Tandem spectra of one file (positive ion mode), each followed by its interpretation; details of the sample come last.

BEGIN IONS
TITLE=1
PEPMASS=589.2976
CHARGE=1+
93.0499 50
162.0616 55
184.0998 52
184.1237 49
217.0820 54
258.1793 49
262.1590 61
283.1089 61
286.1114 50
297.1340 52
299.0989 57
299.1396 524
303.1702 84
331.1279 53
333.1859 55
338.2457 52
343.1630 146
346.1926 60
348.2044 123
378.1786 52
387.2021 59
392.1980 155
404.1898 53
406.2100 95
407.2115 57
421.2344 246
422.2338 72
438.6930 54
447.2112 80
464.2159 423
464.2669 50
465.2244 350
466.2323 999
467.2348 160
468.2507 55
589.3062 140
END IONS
Likely formula C33H40N4O6 ([M+H]+, ion C33H41N4O6+). Class: Tetrapyrroles and derivatives. Estimated probability 0.93. tR 4.9 min.
Ranked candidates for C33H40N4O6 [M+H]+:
- CC=C1C(=CC2=NC(=Cc3[nH]c(CC4NC(=O)C(CC)=C4C)c(C)c3CCC(=O)O)C(CCC(=O)O)=C2C)NC(=O)C1C (in silico): 0.12
- something else: 0.88
Assigned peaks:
- m/z 217.0820 C8H13N2O5+
- m/z 262.1590 C19H20N+
- m/z 283.1089 C16H15N2O3+
- m/z 299.0989 C11H15N4O6+
- m/z 299.1396 C17H19N2O3+
- m/z 303.1702 C17H23N2O3+
- m/z 331.1279 C17H19N2O5+
- m/z 333.1859 C23H25O2+
- m/z 338.2457 C18H32N3O3+
- m/z 343.1630 C14H23N4O6+
- m/z 346.1926 C22H24N3O+
- m/z 348.2044 C19H28N2O4+•
- m/z 387.2021 C20H27N4O4+
- m/z 392.1980 C23H26N3O3+
- m/z 421.2344 C22H33N2O6+
- m/z 422.2338 C26H32NO4+
- m/z 464.2159 C26H30N3O5+
- m/z 465.2244 C28H33O6+
- m/z 466.2323 C26H32N3O5+
- m/z 589.3062 C33H41N4O6+ precursor

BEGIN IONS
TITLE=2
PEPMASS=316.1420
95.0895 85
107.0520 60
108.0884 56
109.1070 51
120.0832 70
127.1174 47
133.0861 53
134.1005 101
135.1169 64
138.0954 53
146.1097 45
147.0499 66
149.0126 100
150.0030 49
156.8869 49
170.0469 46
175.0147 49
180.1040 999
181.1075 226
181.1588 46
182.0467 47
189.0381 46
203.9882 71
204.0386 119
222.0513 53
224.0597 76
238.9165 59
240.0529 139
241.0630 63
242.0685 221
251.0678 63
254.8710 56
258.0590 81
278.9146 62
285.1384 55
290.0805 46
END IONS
Not annotated. tR 5.6 min.

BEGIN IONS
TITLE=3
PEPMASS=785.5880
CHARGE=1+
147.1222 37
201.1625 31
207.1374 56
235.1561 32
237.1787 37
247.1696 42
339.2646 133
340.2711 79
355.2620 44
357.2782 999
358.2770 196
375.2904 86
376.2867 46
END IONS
The ion is C48H81O8+. Class: Steroids and steroid derivatives. Estimated probability 0.99. tR 5.8 min.
Ranked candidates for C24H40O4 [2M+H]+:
- Deoxycholic acid, CC(CCC(=O)O)C1CCC2C3CCC4CC(O)CCC4(C)C3CC(O)C12C: 0.30
- something else: 0.70
Assigned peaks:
- m/z 207.1374 C13H19O2+
- m/z 247.1696 C16H23O2+
- m/z 355.2620 C24H35O2+
- m/z 357.2782 C24H37O2+
- m/z 375.2904 C24H39O3+

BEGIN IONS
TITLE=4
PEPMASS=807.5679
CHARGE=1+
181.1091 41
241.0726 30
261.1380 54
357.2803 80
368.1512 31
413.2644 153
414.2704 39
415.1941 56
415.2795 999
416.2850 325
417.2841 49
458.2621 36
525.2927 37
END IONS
The ion is C48H80NaO8+. Class: Steroids and steroid derivatives. Estimated probability 1.00. tR 5.8 min.
Assigned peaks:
- m/z 357.2803 C24H37O2+
- m/z 413.2644 C24H38NaO4+
- m/z 415.2795 C24H40NaO4+

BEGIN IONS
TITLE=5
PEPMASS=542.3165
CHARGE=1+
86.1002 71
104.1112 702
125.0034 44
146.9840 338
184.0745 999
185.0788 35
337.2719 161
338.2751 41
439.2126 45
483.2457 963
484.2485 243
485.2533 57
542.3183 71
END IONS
The ion is C26H50NNaO7P+. Class: Glycerophospholipids. Estimated probability 0.97. tR 6.4 min.
Assigned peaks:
- m/z 146.9840 C4H4O4P+
- m/z 483.2457 C23H41NaO7P+
- m/z 542.3183 C26H50NNaO7P+ precursor

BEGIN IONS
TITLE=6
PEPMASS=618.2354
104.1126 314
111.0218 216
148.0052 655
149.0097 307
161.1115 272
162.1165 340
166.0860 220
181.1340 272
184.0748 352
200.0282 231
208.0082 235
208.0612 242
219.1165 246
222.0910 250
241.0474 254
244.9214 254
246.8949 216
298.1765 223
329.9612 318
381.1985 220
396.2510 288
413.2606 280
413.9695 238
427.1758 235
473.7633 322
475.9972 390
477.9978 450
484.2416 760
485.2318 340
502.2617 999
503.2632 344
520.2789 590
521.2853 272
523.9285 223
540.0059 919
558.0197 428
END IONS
No confident match or formula. tR 6.5 min.

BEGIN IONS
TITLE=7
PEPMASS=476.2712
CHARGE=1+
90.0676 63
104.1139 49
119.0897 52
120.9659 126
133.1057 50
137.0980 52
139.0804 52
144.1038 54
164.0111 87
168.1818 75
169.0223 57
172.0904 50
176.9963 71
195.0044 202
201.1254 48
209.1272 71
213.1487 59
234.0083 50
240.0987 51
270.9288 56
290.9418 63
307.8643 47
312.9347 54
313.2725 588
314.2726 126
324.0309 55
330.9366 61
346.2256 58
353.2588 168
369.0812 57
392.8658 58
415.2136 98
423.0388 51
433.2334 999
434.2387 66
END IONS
[M+Na]+ of C21H44NO7P. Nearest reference: LPE 16:0; the fit is partial. The spectrum gives chain length, not branching or attachment site. Belongs to lysophosphatidylethanolamine. tR 6.5 min.
Assigned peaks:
- m/z 313.2725 C19H37O3+
- m/z 433.2334 C19H39NaO7P+

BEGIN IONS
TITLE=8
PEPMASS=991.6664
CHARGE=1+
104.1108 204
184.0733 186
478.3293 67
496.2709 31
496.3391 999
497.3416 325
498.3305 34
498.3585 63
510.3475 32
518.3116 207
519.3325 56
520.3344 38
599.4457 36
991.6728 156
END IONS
The ion is C48H101N2O14P2+. Class: Glycerophospholipids. Estimated probability 0.98. tR 6.6 min.
Assigned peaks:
- m/z 184.0733 C5H15NO4P+
- m/z 991.6728 C48H101N2O14P2+ precursor

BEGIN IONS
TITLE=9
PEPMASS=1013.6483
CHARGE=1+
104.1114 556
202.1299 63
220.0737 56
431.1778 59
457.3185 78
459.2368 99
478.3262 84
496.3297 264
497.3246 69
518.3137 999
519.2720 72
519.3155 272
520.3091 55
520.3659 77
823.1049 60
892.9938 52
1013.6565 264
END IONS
The ion is C48H100N2NaO14P2+. This ion alone may not settle the call. Estimated probability 0.95. tR 6.6 min.

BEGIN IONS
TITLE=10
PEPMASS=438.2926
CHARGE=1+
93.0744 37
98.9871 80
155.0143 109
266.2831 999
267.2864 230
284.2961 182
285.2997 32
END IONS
Likely formula C21H44NO6P ([M+H]+, ion C21H45NO6P+). Class: Glycerophospholipids. Estimated probability 0.95. tR 6.7 min.
Assigned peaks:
- m/z 266.2831 C18H36N+
- m/z 284.2961 C18H38NO+

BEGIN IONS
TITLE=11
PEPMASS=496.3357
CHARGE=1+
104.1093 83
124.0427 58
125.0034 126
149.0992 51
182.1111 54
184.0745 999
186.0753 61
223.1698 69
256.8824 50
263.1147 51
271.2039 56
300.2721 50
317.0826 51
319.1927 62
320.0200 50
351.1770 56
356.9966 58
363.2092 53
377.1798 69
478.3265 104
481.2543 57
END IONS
The ion is C24H51NO7P+. Class: Glycerophospholipids. Estimated probability 0.99. tR 7.1 min.
Assigned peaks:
- m/z 184.0745 C5H15NO4P+
- m/z 186.0753 C8H12NO4+
- m/z 223.1698 C14H23O2+
- m/z 271.2039 C19H27O+
- m/z 478.3265 C24H49NO6P+

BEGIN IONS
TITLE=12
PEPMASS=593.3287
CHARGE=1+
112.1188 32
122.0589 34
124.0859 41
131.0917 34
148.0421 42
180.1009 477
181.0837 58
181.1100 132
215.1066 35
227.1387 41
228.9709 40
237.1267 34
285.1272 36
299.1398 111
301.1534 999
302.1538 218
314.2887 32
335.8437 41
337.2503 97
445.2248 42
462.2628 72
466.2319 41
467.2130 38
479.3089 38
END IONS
Likely formula C33H44N4O6 ([M+H]+, ion C33H45N4O6+). Class: Tetrapyrroles and derivatives. Estimated probability 0.95. tR 7.1 min.
Ranked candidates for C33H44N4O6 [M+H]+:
- Urobilinogen, CCC1=C(C)C(Cc2[nH]c(Cc3[nH]c(CC4NC(=O)C(C)=C4CC)c(C)c3CCC(=O)O)c(CCC(=O)O)c2C)NC1=O: 0.45
- something else: 0.55
Assigned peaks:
- m/z 124.0859 C6H10N3+
- m/z 227.1387 C11H19N2O3+
- m/z 299.1398 C17H19N2O3+
- m/z 337.2503 C19H33N2O3+
- m/z 466.2319 C26H32N3O5+

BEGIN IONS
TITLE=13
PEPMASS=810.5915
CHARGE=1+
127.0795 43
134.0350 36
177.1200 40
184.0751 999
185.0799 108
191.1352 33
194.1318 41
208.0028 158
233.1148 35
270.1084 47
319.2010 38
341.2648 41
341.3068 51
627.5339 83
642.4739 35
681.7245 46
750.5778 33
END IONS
Level 3: PC 38:4 | C46H84NO8P | [M+H]+. Sum composition; the individual chains are not resolved. tR 8.0 min.
Assigned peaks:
- m/z 184.0751 C12H10NO+
- m/z 341.3068 C21H41O3+
- m/z 627.5339 C41H71O4+

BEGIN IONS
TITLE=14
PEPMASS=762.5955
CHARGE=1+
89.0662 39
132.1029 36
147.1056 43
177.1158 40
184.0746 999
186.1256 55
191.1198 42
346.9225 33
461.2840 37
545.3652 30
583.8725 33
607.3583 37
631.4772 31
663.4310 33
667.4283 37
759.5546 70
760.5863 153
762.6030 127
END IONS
Lipid: PC 34:0 (C42H84NO8P, [M+H]+). Only the total of carbons and double bonds is known. tR 9.8 min.

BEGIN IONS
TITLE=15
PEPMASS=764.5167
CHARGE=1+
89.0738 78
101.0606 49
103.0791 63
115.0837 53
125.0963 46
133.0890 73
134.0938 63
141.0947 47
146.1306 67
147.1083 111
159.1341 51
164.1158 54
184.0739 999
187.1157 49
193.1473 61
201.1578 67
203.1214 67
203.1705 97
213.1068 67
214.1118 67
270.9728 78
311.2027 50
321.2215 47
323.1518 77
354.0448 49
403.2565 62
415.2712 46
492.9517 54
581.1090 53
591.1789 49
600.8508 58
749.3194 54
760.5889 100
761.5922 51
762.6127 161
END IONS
Tentative composition C43H75NO8P+. Class: Glycerophospholipids. Estimated probability 0.76. tR 9.9 min.
Assigned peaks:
- m/z 101.0606 C5H9O2+
- m/z 125.0963 C8H13O+
- m/z 184.0739 C5H15NO4P+
- m/z 311.2027 C21H27O2+

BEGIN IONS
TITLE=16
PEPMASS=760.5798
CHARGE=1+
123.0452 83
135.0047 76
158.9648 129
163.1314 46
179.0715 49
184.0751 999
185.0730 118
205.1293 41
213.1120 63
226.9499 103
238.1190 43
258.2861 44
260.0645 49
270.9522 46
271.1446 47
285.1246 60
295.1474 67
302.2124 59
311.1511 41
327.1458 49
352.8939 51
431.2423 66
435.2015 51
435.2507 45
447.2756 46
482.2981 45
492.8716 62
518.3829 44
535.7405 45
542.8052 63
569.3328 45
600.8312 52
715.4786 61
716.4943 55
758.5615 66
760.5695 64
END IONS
phosphatidylcholine; PC 34:1; C42H82NO8P; [M+H]+. tR 10.2 min.
Assigned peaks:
- m/z 123.0452 C7H7O2+
- m/z 179.0715 C10H11O3+
- m/z 184.0751 C12H10NO+
- m/z 213.1120 C11H17O4+
- m/z 238.1190 C9H21NO4P+
- m/z 271.1446 C14H24O3P+
- m/z 285.1246 C14H22O4P+
- m/z 302.2124 C19H28NO2+
- m/z 435.2507 C21H40O7P+

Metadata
Organism: Mus musculus
MS platform: maXis 4G
Run details: treatment: PLT bile acid gavage; extract: methanol-water (7:3); material: feces
Title: Bile acids gavage experiment
